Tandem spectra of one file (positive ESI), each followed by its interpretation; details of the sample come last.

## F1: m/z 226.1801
{"MZ": [55.0546, 57.0702, 67.0544, 69.0700, 79.0543, 81.0699, 83.0855, 93.0699, 95.0855, 97.0648, 97.1012, 107.0855, 121.1011, 163.1480, 180.1747, 198.1853, 208.1696, 226.1801], "abundance": [255, 104, 131, 194, 107, 282, 281, 136, 250, 80, 166, 167, 140, 226, 503, 104, 236, 999], "ion": ["C4H7+ (loss of C9H17NO2)", "C4H9+ (loss of C9H15NO2)", "C5H7+ (loss of C8H17NO2)", "C5H9+ (loss of C8H15NO2)", "C6H7+ (loss of C7H17NO2)", "C6H9+ (loss of C7H15NO2)", "C6H11+ (loss of C7H13NO2)", "C7H9+ (loss of C6H15NO2)", "C7H11+ (loss of C6H13NO2)", "C6H9O+ (loss of C7H15NO)", "C7H13+ (loss of C6H11NO2)", "C8H11+ (loss of C5H13NO2)", "C9H13+ (loss of C4H11NO2)", "C12H19+ (loss of CH5NO2)", "C12H22N+ (loss of CH2O2)", "", "", "C13H24NO2+ (precursor)"]}
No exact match. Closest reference: FA 13:1;O2 ([M+H-H2O]+ 227.1642), shifted by -0.9840 (+HN -O). Ion formula C13H24NO2+. Suggests O replaced by NH (such as acid to amide). The scaffold is a hypothesis. RT 159 s.

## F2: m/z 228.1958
{"MZ": [55.0546, 67.0544, 69.0700, 79.0543, 81.0699, 83.0855, 93.0700, 95.0855, 97.0648, 97.1012, 109.1012, 111.0804, 119.0856, 133.1012, 175.1482, 193.1588, 211.1693, 228.1956], "abundance": [357, 526, 230, 82, 531, 340, 122, 999, 73, 207, 496, 76, 118, 122, 455, 294, 123, 169], "ion": ["C4H7+ (loss of C9H19NO2)", "C5H7+ (loss of C8H19NO2)", "C5H9+ (loss of C8H17NO2)", "C6H7+ (loss of C7H19NO2)", "C6H9+ (loss of C7H17NO2)", "C6H11+ (loss of C7H15NO2)", "C7H9+ (loss of C6H17NO2)", "C7H11+ (loss of C6H15NO2)", "C6H9O+ (loss of C7H17NO)", "C7H13+ (loss of C6H13NO2)", "C8H13+ (loss of C5H13NO2)", "C7H11O+ (loss of C6H15NO)", "C9H11+ (loss of C4H15NO2)", "C10H13+ (loss of C3H13NO2)", "C13H19+ (loss of 2 H2O + NH3)", "C13H21O+ (loss of H2O + NH3)", "C13H23O2+ (loss of NH3)", "C13H26NO2+ (precursor)"]}
The ion is C13H26NO2+. RT 164 s.

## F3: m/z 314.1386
{"MZ": [184.1120, 212.1069, 268.0968, 286.1073, 314.1382], "abundance": [71, 138, 999, 192, 21], "ion": ["C13H14N+ (loss of C5H6O4)", "C14H14NO+ (loss of C4H6O3)", "C16H14NO3+ (loss of C2H6O)", "C16H16NO4+ (loss of C2H4)", "C18H20NO4+ (precursor)"]}
Coumarin 314, CCOC(=O)c1cc2cc3c4c(c2oc1=O)CCCN4CCC3; C18H19NO4, [M+H]+. No standard was run. Likely class: Coumarins and derivatives. RT 171 s.
Possible structures for C18H19NO4 [M+H]+ (probability): Coumarin 314, CCOC(=O)c1cc2cc3c4c(c2oc1=O)CCCN4CCC3, p=90%; other, p=10%

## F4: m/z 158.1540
{"MZ": [55.0546, 56.0498, 57.0702, 69.0700, 70.0652, 83.0854, 84.0443, 84.0808, 86.0964, 88.0756, 98.0602, 102.0914, 112.0757, 112.1120, 116.1069, 140.0706, 158.1539], "abundance": [12, 14, 133, 23, 25, 9, 10, 24, 16, 11, 11, 390, 61, 47, 14, 15, 999], "ion": ["", "", "C4H9+ (loss of C5H11NO)", "C5H9+ (loss of C4H11NO)", "C4H8N+ (loss of C5H12O)", "", "", "C5H10N+ (loss of C4H10O)", "C5H12N+ (loss of C4H8O)", "", "", "C5H12NO+ (loss of C4H8)", "", "C7H14N+ (loss of C2H6O)", "", "", "C9H20NO+ (precursor)"]}
C9H20NO+; most likely C9H19NO as [M+H]+. No structure assigned. RT 175 s.
Possible structures for C9H19NO [M+H]+ (probability): N,N-dibutylformamide, CCCCN(C=O)CCCC, p=12%; N-(2-methylpropyl)pentanamide, CCCCC(=O)NCC(C)C, p=4%; other, p=84%

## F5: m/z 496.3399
{"MZ": [55.0545, 57.0701, 60.0811, 67.0544, 71.0730, 71.0855, 81.0700, 86.0964, 95.0854, 98.9841, 104.1070, 124.9999, 184.0734, 478.3287, 496.3395], "abundance": [21, 24, 145, 24, 55, 22, 28, 489, 32, 26, 999, 285, 983, 91, 375], "ion": ["", "", "C3H10N+", "", "", "", "", "C5H12N+", "", "", "C5H14NO+", "C2H6O4P+", "C5H15NO4P+", "C24H49NO6P+ (loss of H2O)", "C24H51NO7P+ (precursor)"]}
[M+H]+ of LPC 16:0, C24H50NO7P (rule-based lipid annotation). RT 178 s.

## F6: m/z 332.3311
{"MZ": [58.0654, 91.0543, 119.0856, 240.2686, 332.3313], "abundance": [296, 862, 55, 195, 999], "ion": ["C3H8N+", "C7H7+", "C9H11+", "C16H34N+ (loss of C7H8)", "C23H42N+ (precursor)"]}
The ion is C23H42N+. Likely class: Benzene and substituted derivatives. RT 179 s.

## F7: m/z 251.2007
{"MZ": [55.0546, 57.0702, 67.0544, 69.0449, 69.0700, 71.0857, 79.0543, 81.0700, 93.0699, 95.0856, 96.0683, 107.0856, 109.1013, 121.1013, 135.1169, 205.1954, 215.1798, 233.1903], "abundance": [310, 648, 877, 274, 495, 352, 645, 971, 924, 710, 344, 526, 390, 999, 560, 710, 312, 430], "ion": ["C4H7+ (loss of C12H20O2)", "C4H9+ (loss of C12H18O2)", "C5H7+ (loss of C11H20O2)", "", "C5H9+ (loss of C11H18O2)", "C5H11+ (loss of C11H16O2)", "C6H7+ (loss of C10H20O2)", "C6H9+ (loss of C10H18O2)", "C7H9+ (loss of C9H18O2)", "C7H11+ (loss of C9H16O2)", "", "C8H11+ (loss of C8H16O2)", "C8H13+ (loss of C8H14O2)", "C9H13+ (loss of C7H14O2)", "C10H15+ (loss of C6H12O2)", "C15H25+ (loss of CH2O2)", "C16H23+ (loss of 2 H2O)", "C16H25O+ (loss of H2O)"]}
The ion is C16H27O2+. RT 180 s.

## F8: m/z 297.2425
{"MZ": [55.0546, 57.0702, 67.0544, 69.0449, 69.0700, 71.0857, 79.0542, 81.0699, 83.0855, 93.0699, 95.0856, 97.1012, 107.0856, 109.1013, 121.1012, 135.1168, 279.2319, 297.2411], "abundance": [385, 641, 570, 207, 392, 471, 388, 826, 357, 490, 917, 210, 272, 456, 415, 336, 999, 233], "ion": ["C4H7+", "C4H9+", "C5H7+", "", "C5H9+", "C5H11+", "C6H7+", "C6H9+", "C6H11+", "C7H9+", "C7H11+", "C7H13+", "C8H11+ (loss of C10H22O3)", "C8H13+ (loss of C10H20O3)", "C9H13+ (loss of C9H20O3)", "C10H15+ (loss of C8H18O3)", "C18H31O2+ (loss of H2O)", "C18H33O3+ (precursor)"]}
The ion is C18H33O3+. RT 180 s.

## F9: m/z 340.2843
{"MZ": [55.0546, 57.0702, 60.0447, 67.0544, 69.0700, 81.0699, 83.0855, 93.0699, 95.0855, 97.1012, 109.1012, 142.1590, 156.1746, 263.2371, 280.2635, 298.2739, 322.2736, 340.2844], "abundance": [112, 45, 229, 95, 161, 135, 124, 39, 142, 83, 87, 61, 56, 50, 259, 369, 42, 999], "ion": ["C4H7+", "C4H9+", "C2H6NO+", "C5H7+", "C5H9+", "C6H9+", "C6H11+", "C7H9+", "C7H11+", "C7H13+", "C8H13+", "C9H20N+ (loss of C11H18O3)", "C10H22N+ (loss of C10H16O3)", "C18H31O+ (loss of C2H7NO2)", "C18H34NO+ (loss of C2H4O2)", "C18H36NO2+ (loss of C2H2O)", "C20H36NO2+ (loss of H2O)", "C20H38NO3+ (precursor)"]}
C20H38NO3+; most likely C20H37NO3 as [M+H]+. No structure assigned. Likely class: Fatty Acyls. RT 188 s.

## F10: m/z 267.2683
{"MZ": [55.0546, 57.0702, 67.0544, 69.0700, 71.0492, 71.0856, 81.0699, 83.0855, 85.1012, 95.0855, 97.1012, 109.1012, 111.1168, 123.1168, 137.1325, 151.1481, 249.2576, 267.2686], "abundance": [320, 207, 333, 365, 123, 114, 652, 524, 54, 999, 338, 597, 136, 212, 79, 46, 168, 213], "ion": ["C4H7+", "C4H9+", "C5H7+", "C5H9+ (loss of C13H26O)", "C4H7O+ (loss of C14H28)", "C5H11+ (loss of C13H24O)", "C6H9+ (loss of C12H26O)", "C6H11+ (loss of C12H24O)", "C6H13+ (loss of C12H22O)", "C7H11+ (loss of C11H24O)", "C7H13+ (loss of C11H22O)", "C8H13+ (loss of C10H22O)", "C8H15+ (loss of C10H20O)", "C9H15+ (loss of C9H20O)", "C10H17+ (loss of C8H18O)", "C11H19+ (loss of C7H16O)", "C18H33+ (loss of H2O)", "C18H35O+ (precursor)"]}
The ion is C18H35O+. Likely class: Fatty Acyls. RT 196 s.

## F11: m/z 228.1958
{"MZ": [55.0546, 57.0702, 67.0544, 69.0700, 70.0653, 81.0700, 83.0856, 84.0808, 93.0699, 95.0855, 97.1013, 109.1011, 119.0857, 133.1010, 175.1482, 193.1592, 211.1699, 228.1960], "abundance": [397, 165, 454, 323, 103, 476, 388, 106, 107, 999, 212, 454, 100, 141, 452, 241, 92, 173], "ion": ["C4H7+ (loss of C9H19NO2)", "C4H9+ (loss of C9H17NO2)", "C5H7+ (loss of C8H19NO2)", "C5H9+ (loss of C8H17NO2)", "C4H8N+ (loss of C9H18O2)", "C6H9+ (loss of C7H17NO2)", "C6H11+ (loss of C7H15NO2)", "C5H10N+ (loss of C8H16O2)", "C7H9+ (loss of C6H17NO2)", "C7H11+ (loss of C6H15NO2)", "C7H13+ (loss of C6H13NO2)", "C8H13+ (loss of C5H13NO2)", "C9H11+ (loss of C4H15NO2)", "C10H13+ (loss of C3H13NO2)", "C13H19+ (loss of 2 H2O + NH3)", "C13H21O+ (loss of H2O + NH3)", "C13H23O2+ (loss of NH3)", "C13H26NO2+ (precursor)"]}
The ion is C13H26NO2+. RT 198 s.

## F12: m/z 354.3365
{"MZ": [55.0546, 57.0702, 67.0544, 69.0700, 71.0856, 81.0699, 83.0855, 93.0699, 95.0855, 97.1012, 109.1012, 111.1168, 121.1012, 123.1169, 301.2888, 319.2994, 336.3273, 354.3389], "abundance": [689, 513, 626, 999, 315, 983, 805, 226, 914, 733, 451, 302, 198, 205, 244, 514, 341, 327], "ion": ["C4H7+", "C4H9+", "C5H7+", "C5H9+", "C5H11+", "C6H9+", "C6H11+", "C7H9+", "C7H11+", "C7H13+", "C8H13+", "C8H15+", "C9H13+", "C9H15+", "", "C22H39O+ (loss of H2O + NH3)", "", "C22H44NO2+ (precursor)"]}
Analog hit: FA 22:1 amide | [M+H]+ | delta +15.9949 | +O. Likely C22H43NO2, observed as [M+H]+. Suggests an extra oxygen (hydroxylated or oxidized form). The link is tentative. RT 199 s.

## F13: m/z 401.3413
{"MZ": [57.0702, 67.0543, 69.0700, 79.0542, 81.0699, 83.0855, 93.0699, 95.0855, 105.0699, 107.0855, 109.1011, 119.0855, 145.1012, 157.1012, 159.1168, 175.1117, 383.3307, 401.3410], "abundance": [44, 61, 70, 49, 222, 44, 67, 226, 48, 72, 80, 41, 41, 56, 51, 69, 64, 999], "ion": ["C4H9+", "C5H7+", "C5H9+", "C6H7+", "C6H9+", "C6H11+", "C7H9+", "C7H11+", "C8H9+", "C8H11+", "C8H13+", "C9H11+", "C11H13+", "C12H13+", "C12H15+", "C12H15O+", "C27H43O+ (loss of H2O)", "C27H45O2+ (precursor)"]}
C27H45O2+; most likely C27H44O2 as [M+H]+. No structure assigned. Likely class: Steroids and steroid derivatives. RT 204 s.
Possible structures for C27H44O2 [M+H]+ (probability): 7-Oxocholesterol, CC(C)CCCC(C)C1CCC2C3C(=O)C=C4CC(O)CCC4(C)C3CCC12C, p=30%; 7-Dehydrocholesterol 5,6-oxide, CC(C)CCCC(C)C1CCC2C3=CC4OC45CC(O)CCC5(C)C3CCC21C, p=8%; C=C1CC(O)C(O)CC1=CC=C1CCCC2(C)C1CCC2C(C)CCCC(C)C, p=6%; alfacalcidol, C=C1C(=CC=C2CCCC3(C)C2CCC3C(C)CCCC(C)C)CC(O)CC1O, p=6%; CC(C)CCCC(C)C1CCC2C3CC(=O)C4C(=O)CCCC4(C)C3CCC12C, p=4%; other, p=46%

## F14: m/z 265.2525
{"MZ": [55.0182, 55.0546, 57.0702, 67.0544, 69.0700, 79.0543, 81.0699, 83.0492, 83.0855, 93.0700, 95.0855, 97.0649, 107.0855, 109.1013, 121.1011, 125.0961, 149.0234, 265.2514], "abundance": [44, 56, 141, 70, 61, 114, 66, 116, 37, 58, 54, 836, 45, 32, 34, 36, 454, 999], "ion": ["C3H3O+", "C4H7+", "C4H9+", "C5H7+ (loss of C13H26O)", "C5H9+ (loss of C13H24O)", "C6H7+ (loss of C12H26O)", "C6H9+ (loss of C12H24O)", "C5H7O+ (loss of C13H26)", "C6H11+ (loss of C12H22O)", "C7H9+ (loss of C11H24O)", "C7H11+ (loss of C11H22O)", "C6H9O+ (loss of C12H24)", "C8H11+ (loss of C10H22O)", "", "C9H13+ (loss of C9H20O)", "C8H13O+ (loss of C10H20)", "", "C18H33O+ (precursor)"]}
The ion is C18H33O+. Possibly formed in the source. RT 205 s.

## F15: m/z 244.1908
{"MZ": [55.0546, 57.0701, 67.0543, 69.0699, 81.0699, 83.0856, 93.0702, 95.0855, 97.1013, 107.0854, 112.0504, 121.1010, 148.9770, 163.1486, 180.1750, 208.1699, 221.0165, 226.1802], "abundance": [195, 100, 103, 119, 165, 208, 63, 122, 45, 113, 164, 80, 68, 126, 201, 86, 171, 999], "ion": ["C4H7+ (loss of C9H19NO3)", "C4H9+ (loss of C9H17NO3)", "C5H7+ (loss of C8H19NO3)", "C5H9+ (loss of C8H17NO3)", "C6H9+ (loss of C7H17NO3)", "C6H11+ (loss of C7H15NO3)", "C7H9+ (loss of C6H17NO3)", "C7H11+ (loss of C6H15NO3)", "C7H13+ (loss of C6H13NO3)", "C8H11+ (loss of C5H15NO3)", "", "C9H13+ (loss of C4H13NO3)", "", "C12H19+ (loss of CH7NO3)", "C12H22N+ (loss of CH2O2 + H2O)", "C13H22NO+ (loss of 2 H2O)", "", "C13H24NO2+ (loss of H2O)"]}
C13H26NO3+; most likely C13H25NO3 as [M+H]+. No structure assigned. Likely class: Fatty Acyls. RT 210 s.
Possible structures for C13H25NO3 [M+H]+ (probability): 13-amino-13-oxotridecanoic acid, NC(=O)CCCCCCCCCCCC(=O)O (in silico), p=21%; other, p=79%

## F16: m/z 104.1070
{"MZ": [58.0655, 60.0810, 62.9293, 79.0655, 104.1070], "abundance": [72, 290, 115, 9, 999], "ion": ["C3H8N+ dimethyliminium", "C3H10N+ protonated trimethylamine", "", "", "C5H14NO+ (precursor)"]}
Choline, C[N+](C)(C)CCO; C5H14NO, [M]+. No standard was run. Likely class: Organonitrogen compounds. RT 211 s.
Possible structures for C5H14NO [M]+ (probability): Choline, C[N+](C)(C)CCO, p=92%; other, p=8%

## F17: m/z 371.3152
{"MZ": [55.0545, 57.0701, 59.0493, 71.0855, 83.0490, 101.0596, 111.0439, 129.0544, 147.0650], "abundance": [234, 263, 37, 282, 170, 903, 999, 951, 373], "ion": ["C4H7+", "C4H9+ (*CCCC)", "", "C5H11+", "C5H7O+", "C5H9O2+", "C6H7O2+", "C6H9O3+", "C6H11O4+"]}
Level 2: Di(2-ethylhexyl) adipate | C22H42O4 | [M+H]+ | CCCCC(CC)COC(=O)CCCCC(=O)OCC(CC)CCCC. (Lipids and lipid-like molecules > Fatty Acyls). RT 213 s.

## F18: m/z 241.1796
{"MZ": [55.0546, 57.0702, 59.0494, 71.0856, 83.0491, 101.0597, 111.0440, 129.0546, 147.0652], "abundance": [605, 310, 113, 245, 301, 999, 682, 311, 76], "ion": ["C4H7+ (loss of C10H18O3)", "C4H9+ (loss of C10H16O3)", "C3H7O+ (loss of C11H18O2)", "C5H11+ (loss of C9H14O3)", "C5H7O+ (loss of C9H18O2)", "C5H9O2+ (loss of C9H16O)", "C6H7O2+ (loss of C8H18O)", "C6H9O3+ (loss of C8H16)", ""]}
The ion is C14H25O3+. RT 214 s.
Possible structures for C14H26O4 [M+H-H2O]+ (probability): Mono(2-ethylhexyl) adipate, CCCCC(CC)COC(=O)CCCCC(=O)O, p=10%; other, p=90%

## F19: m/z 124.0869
{"MZ": [54.0341, 56.0498, 68.0497, 80.0495, 81.0448, 82.0650, 83.0604, 96.0444, 97.0396, 97.0761, 107.0605, 112.0392, 124.0870], "abundance": [12, 26, 13, 42, 42, 7, 107, 47, 6, 28, 59, 8, 999], "ion": ["C3H4N+ (loss of C3H6N2)", "C3H6N+ (loss of C3H4N2)", "C4H6N+ (loss of C2H4N2)", "C5H6N+ (loss of CH4N2)", "C4H5N2+ (loss of C2H5N)", "C5H8N+ (loss of CH2N2)", "C4H7N2+ (loss of C2H3N)", "", "", "C5H9N2+ (loss of HCN)", "C6H7N2+ (loss of NH3)", "", "C6H10N3+ (precursor)"]}
The ion is C6H10N3+. RT 223 s.

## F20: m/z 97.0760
{"MZ": [54.0342, 56.0498, 57.0576, 68.0496, 69.0449, 70.0653, 80.0495, 82.0526, 97.0761], "abundance": [15, 222, 17, 21, 46, 132, 54, 37, 999], "ion": ["C3H4N+ (loss of C2H5N)", "C3H6N+ (loss of C2H3N)", "", "C4H6N+ (loss of CH3N)", "C3H5N2+ (loss of C2H4)", "C4H8N+ (loss of HCN)", "C5H6N+ (loss of NH3)", "", "C5H9N2+ (precursor)"]}
The ion is C5H9N2+. RT 229 s.

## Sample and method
Mass spectrometer: Q Exactive
Run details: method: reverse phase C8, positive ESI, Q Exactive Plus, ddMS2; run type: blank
Dataset: Mice GIMap Large-Intestine Positive
Repository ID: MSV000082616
